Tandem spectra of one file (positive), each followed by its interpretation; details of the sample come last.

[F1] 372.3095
m/z 81.0698 (6) [C6H9+] m/z 82.0650 (7) [C5H8N+]
m/z 95.0854 (8) [C7H11+] m/z 102.0548 (5) [C4H8NO2+]
m/z 109.1008 (4) [C8H13+] m/z 128.0701 (8) [C6H10NO2+]
m/z 278.2833 (21) [C19H36N+] m/z 290.2830 (15) [C20H36N+]
m/z 308.2936 (11) [C20H38NO+] m/z 324.2888 (100) [C20H38NO2+]
m/z 336.2886 (24) [C21H38NO2+] m/z 354.2997 (82) [C21H40NO3+]
Call: Composition C21H42NO4+; not identified further. Confidence 1.00. Retention time: 4.9 min.

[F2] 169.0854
m/z 79.0542 (12) [C6H7+] m/z 81.0698 (71) [C6H9+]
m/z 85.0647 (6) [C5H9O+] m/z 86.9556 (5)
m/z 99.0802 (5) [C6H11O+] m/z 109.0645 (100) [C7H9O+]
m/z 109.1010 (5) m/z 113.0706 (4)
m/z 123.0801 (5) [C8H11O+] m/z 141.0906 (27) [C8H13O2+]
m/z 169.0854 (20) [C9H13O3+ precursor]
Call: Composition C9H13O3+; not identified further. Confidence 1.00. Retention time: 2.7 min.

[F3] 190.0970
m/z 120.0805 (100) [C8H10N+] m/z 162.1022 (11) [C9H12N3+]
m/z 190.0972 (68) [C10H12N3O+ precursor]
Call: Ion C10H12N3O+, likely [M+H]+ of C10H11N3O; structure open. Confidence 0.98. Retention time: 1.3 min.
Ranked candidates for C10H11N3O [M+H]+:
- 2-amino-4-benzyl-1,4-dihydroimidazol-5-one, NC1=NC(Cc2ccccc2)C(=O)N1: 13%
- not listed: 87%

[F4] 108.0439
m/z 80.0495 (58) [C5H6N+] m/z 93.0571 (4)
m/z 108.0442 (100) [C6H6NO+ precursor]
Call: Composition C6H6NO+; not identified further. Possibly formed in the source. Confidence 0.99. Retention time: 2.3 min.

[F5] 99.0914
m/z 79.0179 (1) m/z 82.0287 (2)
m/z 82.0651 (25) [C5H8N+] m/z 88.0040 (1)
m/z 99.0914 (100) [C5H11N2+ precursor]
Call: Composition C5H11N2+; not identified further. Possibly formed in the source. Confidence 1.00. Retention time: 0.4 min.

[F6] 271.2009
m/z 84.0807 (100) [C5H10N+] m/z 91.0541 (9) [C7H7+]
m/z 111.0802 (10) [C7H11O+] m/z 119.0487 (7) [C8H7O+]
m/z 132.0805 (6) [C9H10N+] m/z 139.0751 (31) [C8H11O2+]
m/z 151.0867 (6) m/z 160.1118 (47) [C11H14N+]
m/z 174.1274 (13) [C12H16N+] m/z 177.1273 (9) [C12H17O+]
m/z 188.1062 (6) m/z 195.1377 (53) [C12H19O2+]
m/z 211.1073 (9) m/z 236.1638 (17) [C14H22NO2+]
m/z 241.1419 (10) m/z 253.1333 (11)
m/z 254.1544 (5) m/z 254.1747 (89) [C14H24NO3+]
Call: Composition C14H27N2O3+; not identified further. Confidence 0.93. Retention time: 2.9 min.

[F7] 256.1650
m/z 84.0809 (5) [C5H10N+] m/z 86.0600 (100) [C4H8NO+]
m/z 86.0963 (21) [C5H12N+] m/z 98.0598 (29) [C5H8NO+]
m/z 112.0754 (10) [C6H10NO+] m/z 115.0865 (12) [C5H11N2O+]
m/z 126.0547 (24) [C6H8NO2+] m/z 129.1020 (5) [C6H13N2O+]
m/z 140.0702 (15) [C7H10NO2+] m/z 143.0812 (31) [C6H11N2O2+]
m/z 143.1175 (16) [C7H15N2O+] m/z 171.0761 (30) [C7H11N2O3+]
m/z 197.1277 (9) [C10H17N2O2+] m/z 211.1435 (26) [C11H19N2O2+]
m/z 238.1549 (5) [C12H20N3O2+] m/z 256.1654 (30) [C12H22N3O3+ precursor]
Call: Composition C12H22N3O3+; not identified further. Likely class: Carboxylic acids and derivatives. Confidence 0.97. Retention time: 1.6 min.

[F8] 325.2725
m/z 81.0699 (43) [C6H9+] m/z 83.0855 (16) [C6H11+]
m/z 93.0696 (13) [C7H9+] m/z 95.0853 (58) [C7H11+]
m/z 97.1010 (18) [C7H13+] m/z 107.0853 (19) [C8H11+]
m/z 109.1009 (48) [C8H13+] m/z 121.1009 (24) [C9H13+]
m/z 123.1164 (40) [C9H15+] m/z 135.1164 (21) [C10H15+]
m/z 149.1322 (20) [C11H17+] m/z 161.1321 (12) [C12H17+]
m/z 163.1476 (20) [C12H19+] m/z 209.1166 (17)
m/z 237.1114 (17) m/z 271.2416 (13)
m/z 289.2520 (22) [C20H33O+] m/z 307.2621 (100) [C20H35O2+]
Call: Level 3: related to FA 20:2, with +O (+15.9949 Da). Likely C20H36O3, observed as [M+H]+. Probably an extra oxygen (hydroxylated or oxidized form); the site is not known. The link is tentative. Retention time: 5.7 min.

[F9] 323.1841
m/z 83.0491 (10) [C5H7O+] m/z 101.0595 (7) [C5H9O2+]
m/z 107.0489 (7) [C7H7O+] m/z 149.0594 (12) [C9H9O2+]
m/z 161.0806 (14) [C7H13O4+] m/z 163.1114 (100) [C11H15O+]
m/z 267.1219 (12) [C14H19O5+] m/z 323.1841 (76) [C18H27O5+ precursor]
Call: Best ion formula, uncertain: C18H27O5+. Confidence 0.60. Retention time: 4.3 min.

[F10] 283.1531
m/z 81.0699 (13) [C6H9+] m/z 99.0439 (16) [C5H7O2+]
m/z 109.0646 (36) [C7H9O+] m/z 123.0437 (6) [C7H7O2+]
m/z 141.0906 (26) [C8H13O2+] m/z 153.0907 (14) [C9H13O2+]
m/z 169.0856 (100) [C9H13O3+] m/z 179.0699 (8) [C10H11O3+]
m/z 187.1116 (5) [C13H15O+] m/z 205.1219 (13) [C13H17O2+]
m/z 233.1167 (30) [C14H17O3+] m/z 251.1273 (6) [C14H19O4+]
m/z 283.1494 (29)
Call: Composition C15H23O5+; not identified further. Confidence 0.99. Retention time: 3.3 min.

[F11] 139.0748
m/z 79.0544 (4) [C6H7+] m/z 83.0854 (23) [C6H11+]
m/z 90.9476 (4) m/z 91.0540 (12) [C7H7+]
m/z 93.0697 (43) [C7H9+] m/z 95.0489 (5) [C6H7O+]
m/z 95.0853 (5) [C7H11+] m/z 97.0645 (23) [C6H9O+]
m/z 111.0802 (100) [C7H11O+] m/z 113.9635 (8)
m/z 121.1010 (5) m/z 139.0750 (18) [C8H11O2+ precursor]
Call: Composition C8H11O2+; not identified further. Confidence 1.00. Retention time: 2.8 min.

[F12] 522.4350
m/z 76.9077 (6) m/z 81.0698 (7) [C6H9+]
m/z 89.0597 (12) m/z 95.0855 (6) [C7H11+]
m/z 133.0855 (6) m/z 145.1223 (100) [C8H17O2+]
m/z 150.1206 (6) m/z 150.1334 (6)
m/z 284.1778 (6) m/z 302.8779 (6)
m/z 385.7940 (8)
Call: Ion C28H60NO7+, likely [M+NH4]+ of C28H56O7; structure open. Confidence 0.95. Retention time: 6.1 min.

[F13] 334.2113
m/z 97.0633 (2) m/z 110.0710 (33) [C5H8N3+]
m/z 111.0788 (18) m/z 120.0806 (2) [C8H10N+]
m/z 138.0547 (2) [C7H8NO2+] m/z 178.0971 (2) [C9H12N3O+]
m/z 235.1067 (2) [C12H15N2O3+] m/z 249.1465 (42) [C13H19N3O2+•]
m/z 250.1546 (3) [C13H20N3O2+] m/z 334.2119 (100) [C18H28N3O3+ precursor]
Call: Best formula C18H27N3O3 as [M+H]+; not identified further. Retention time: 3.2 min.

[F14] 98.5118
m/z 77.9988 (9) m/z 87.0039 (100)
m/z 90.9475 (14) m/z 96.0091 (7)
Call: Unassigned. Retention time: 1.1 min.

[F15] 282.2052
m/z 86.0963 (11) [C5H12N+] m/z 95.0853 (6) [C7H11+]
m/z 101.0343 (5) m/z 109.1009 (4) [C8H13+]
m/z 111.0801 (31) [C7H11O+] m/z 139.0751 (85) [C8H11O2+]
m/z 149.1320 (6) [C11H17+] m/z 151.1472 (8) [C11H19+]
m/z 165.1012 (4) m/z 169.0971 (6)
m/z 177.1270 (21) [C12H17O+] m/z 195.1375 (100) [C12H19O2+]
m/z 241.1428 (10) m/z 264.1953 (39) [C16H26NO2+]
m/z 282.2045 (68) [C16H28NO3+ precursor]
Call: Ion C16H28NO3+, likely [M+H]+ of C16H27NO3; structure open. Confidence 0.84. Retention time: 3.6 min.

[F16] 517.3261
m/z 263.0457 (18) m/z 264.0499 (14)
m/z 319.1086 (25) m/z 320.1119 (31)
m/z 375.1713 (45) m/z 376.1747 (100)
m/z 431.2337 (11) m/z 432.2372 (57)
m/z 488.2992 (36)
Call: No annotation. Retention time: 6.2 min.

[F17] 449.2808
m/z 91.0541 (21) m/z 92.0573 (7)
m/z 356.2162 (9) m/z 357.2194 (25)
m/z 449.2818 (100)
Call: No confident match or formula. Retention time: 5.2 min.

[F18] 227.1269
m/z 89.0595 (25) [C4H9O2+] m/z 90.9764 (6)
m/z 91.0540 (7) [C7H7+] m/z 93.0697 (28) [C7H9+]
m/z 95.0488 (5) [C6H7O+] m/z 103.0539 (5) [C8H7+]
m/z 121.0645 (100) [C8H9O+] m/z 165.0907 (16) [C10H13O2+]
Call: Composition C12H19O4+; not identified further. Likely class: Phenol ethers. Confidence 1.00. Retention time: 5.6 min.

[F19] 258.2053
m/z 81.0697 (7) [C6H9+] m/z 94.0287 (10)
m/z 95.0853 (10) [C7H11+] m/z 99.0801 (10) [C6H11O+]
m/z 107.0852 (4) [C8H11+] m/z 109.1010 (5) [C8H13+]
m/z 121.1008 (6) [C9H13+] m/z 147.1164 (16) [C11H15+]
m/z 163.1475 (6) [C12H19+] m/z 177.0543 (4)
m/z 177.1635 (25) [C13H21+] m/z 187.1477 (15) [C14H19+]
m/z 195.1736 (4) [C13H23O+] m/z 205.1582 (14) [C14H21O+]
m/z 223.1689 (100) [C14H23O2+] m/z 241.1793 (43) [C14H25O3+]
Call: Composition C14H28NO3+; not identified further. Confidence 1.00. Retention time: 4.0 min.

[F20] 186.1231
m/z 84.0443 (19) [C4H6NO+] m/z 84.0807 (22) [C5H10N+]
m/z 97.0282 (27) [C5H5O2+] m/z 98.0599 (16) [C5H8NO+]
m/z 112.0754 (13) [C6H10NO+] m/z 115.0864 (55) [C5H11N2O+]
m/z 126.0547 (41) [C6H8NO2+] m/z 126.0911 (15) [C7H12NO+]
m/z 129.1019 (57) [C6H13N2O+] m/z 138.0547 (16)
m/z 140.0702 (16) [C7H10NO2+] m/z 141.0652 (11) [C6H9N2O2+]
m/z 141.1019 (49) [C7H13N2O+] m/z 144.0652 (29)
m/z 154.0964 (13) [C7H12N3O+] m/z 168.1128 (12) [C8H14N3O+]
m/z 169.0967 (49) [C8H13N2O2+] m/z 186.1231 (100) [C8H16N3O2+ precursor]
Call: Composition C8H16N3O2+; not identified further. Confidence 0.97. Retention time: 0.4 min.

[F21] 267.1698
m/z 84.0806 (4) [C5H10N+] m/z 95.0855 (7) [C7H11+]
m/z 112.0754 (6) [C6H10NO+] m/z 119.0853 (14) [C9H11+]
m/z 121.1009 (4) [C9H13+] m/z 147.1166 (13) [C11H15+]
m/z 155.0811 (8) [C7H11N2O2+] m/z 161.1323 (14) [C12H17+]
m/z 164.1429 (4) [C11H18N+] m/z 165.1270 (11) [C11H17O+]
m/z 182.1536 (20) [C11H20NO+] m/z 189.1276 (4) [C13H17O+]
m/z 206.1536 (10) [C13H20NO+] m/z 207.1375 (79) [C13H19O2+]
m/z 224.1641 (21) [C13H22NO2+] m/z 225.1590 (4) [C12H21N2O2+]
m/z 249.1608 (4) m/z 267.1712 (100) [C14H23N2O3+ precursor]
Call: Composition C14H23N2O3+; not identified further. Likely class: Diazines. Confidence 1.00. Retention time: 2.5 min.

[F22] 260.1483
m/z 109.1007 (6) [C8H13+] m/z 137.0960 (4) [C9H13O+]
m/z 165.0907 (100) [C10H13O2+] m/z 193.0857 (5) [C11H13O3+]
m/z 211.0966 (8) [C11H15O4+] m/z 214.1221 (4)
m/z 225.1117 (43) [C12H17O4+]
Call: Composition C12H22NO5+; not identified further. Confidence 1.00. Retention time: 3.3 min.

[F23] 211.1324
m/z 81.0699 (54) [C6H9+] m/z 91.0541 (23) [C7H7+]
m/z 93.0697 (16) [C7H9+] m/z 95.0854 (30) [C7H11+]
m/z 97.0647 (17) [C6H9O+] m/z 105.0698 (37) [C8H9+]
m/z 107.0853 (21) [C8H11+] m/z 109.1010 (20) [C8H13+]
m/z 119.0853 (46) [C9H11+] m/z 121.1010 (30) [C9H13+]
m/z 123.1165 (29) [C9H15+] m/z 133.1007 (18) [C10H13+]
m/z 147.1165 (100) [C11H15+] m/z 157.1010 (26) [C12H13+]
m/z 165.1273 (34) [C11H17O+] m/z 175.1112 (28) [C12H15O+]
m/z 175.1479 (16) m/z 193.1216 (22) [C12H17O2+]
Call: Composition C12H19O3+; not identified further. Confidence 1.00. Retention time: 3.2 min.

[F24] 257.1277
m/z 86.0963 (7) [C5H12N+] m/z 102.0912 (2) [C5H12NO+]
m/z 133.0757 (2) [C8H9N2+] m/z 146.1171 (2)
m/z 151.0861 (3) [C8H11N2O+] m/z 161.0706 (9) [C9H9N2O+]
m/z 179.0811 (41) [C9H11N2O2+] m/z 239.1166 (3) [C15H15N2O+]
m/z 240.1381 (2) m/z 257.1279 (100) [C15H17N2O2+ precursor]
Call: Composition C15H17N2O2+; not identified further. Confidence 1.00. Retention time: 2.5 min.

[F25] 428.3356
m/z 85.1011 (25) [C6H13+] m/z 89.0595 (37)
m/z 93.0697 (6) [C7H9+] m/z 121.0645 (49) [C8H9O+]
m/z 133.0855 (22) m/z 147.0800 (4) [C10H11O+]
m/z 165.0906 (37) [C10H13O2+] m/z 177.1119 (6)
m/z 209.1167 (10) [C12H17O3+] m/z 261.2207 (4)
m/z 271.1531 (100) [C14H23O5+] m/z 411.3102 (7) [C24H43O5+]
Call: Ion C24H46NO5+, likely [M+NH4]+ of C24H42O5; structure open. Confidence 0.98. Retention time: 5.8 min.

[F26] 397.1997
m/z 107.0851 (4) [C8H11+] m/z 119.0852 (100) [C9H11+]
m/z 133.0645 (5) [C9H9O+] m/z 135.0801 (7) [C9H11O+]
m/z 337.1615 (7) m/z 379.3150 (4)
Call: Composition C24H29O5+; not identified further. Confidence 0.96. Retention time: 5.4 min.
Ranked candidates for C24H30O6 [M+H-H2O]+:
- Dimethyldibenzylidene sorbitol, Cc1ccc(C2OC3COC(c4ccc(C)c(C)c4)OC3C(C(O)CO)O2)cc1C: 21%
- Cc1ccc(C)c(C2OC3COC(c4cc(C)ccc4C)OC3C(C(O)CO)O2)c1: 7%
- not listed: 72%

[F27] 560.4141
m/z 85.1010 (24) [C6H13+] m/z 87.0440 (13) [C4H7O2+]
m/z 89.0596 (100) m/z 93.0698 (6) [C7H9+]
m/z 121.0645 (44) [C8H9O+] m/z 133.0856 (67)
m/z 135.0801 (5) [C9H11O+] m/z 147.0802 (12) [C10H11O+]
m/z 163.1112 (4) [C11H15O+] m/z 165.0908 (32) [C10H13O2+]
m/z 177.1120 (18) m/z 209.1166 (12) [C12H17O3+]
m/z 221.1376 (4) m/z 261.2203 (24) [C18H29O+]
m/z 305.2464 (35) [C20H33O2+] m/z 349.2737 (8)
m/z 403.2321 (23) [C20H35O8+] m/z 543.3882 (23) [C30H55O8+]
Call: Ion C30H58NO8+, likely [M+NH4]+ of C30H54O8; structure open. Confidence 0.99. Retention time: 5.8 min.

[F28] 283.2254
m/z 79.0541 (8) [C6H7+] m/z 81.0698 (50) [C6H9+]
m/z 83.0854 (8) [C6H11+] m/z 93.0697 (19) [C7H9+]
m/z 95.0488 (8) [C6H7O+] m/z 95.0853 (22) [C7H11+]
m/z 107.0853 (20) [C8H11+] m/z 109.1009 (23) [C8H13+]
m/z 121.1009 (14) [C9H13+] m/z 123.1164 (28) [C9H15+]
m/z 135.0801 (18) [C9H11O+] m/z 135.1161 (9) [C10H15+]
m/z 141.1269 (100) [C9H17O+] m/z 215.1791 (15) [C16H23+]
m/z 223.2052 (23) [C15H27O+] m/z 233.1894 (18) [C16H25O+]
m/z 251.1998 (61) [C16H27O2+] m/z 265.2154 (21) [C17H29O2+]
Call: Composition C17H31O3+; not identified further. Confidence 0.96. Retention time: 5.0 min.

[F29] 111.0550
m/z 79.0178 (1) m/z 82.0525 (1)
m/z 83.0603 (14) [C4H7N2+] m/z 84.0443 (1) [C4H6NO+]
m/z 84.0807 (1) m/z 88.0041 (1)
m/z 93.0445 (3) [C5H5N2+] m/z 94.0286 (2) [C5H4NO+]
m/z 94.0649 (6) m/z 96.0680 (4)
m/z 111.0552 (100) [C5H7N2O+ precursor]
Call: Ion C5H7N2O+, likely [M+H]+ of C5H6N2O; structure open. Confidence 0.96. Retention time: 0.4 min.
Ranked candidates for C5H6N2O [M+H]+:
- 2-amino-3-hydroxypyridine, Nc1ncccc1O: 7%
- 3-Hydroxy-4-aminopyridine, Nc1ccncc1O: 6%
- not listed: 87%

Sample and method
Species: Homo sapiens
MS platform: Q Exactive
Run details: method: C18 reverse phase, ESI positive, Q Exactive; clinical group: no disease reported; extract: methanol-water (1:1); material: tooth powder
Data set: phase2 1000 teeth
Tags: Teeth, Stains
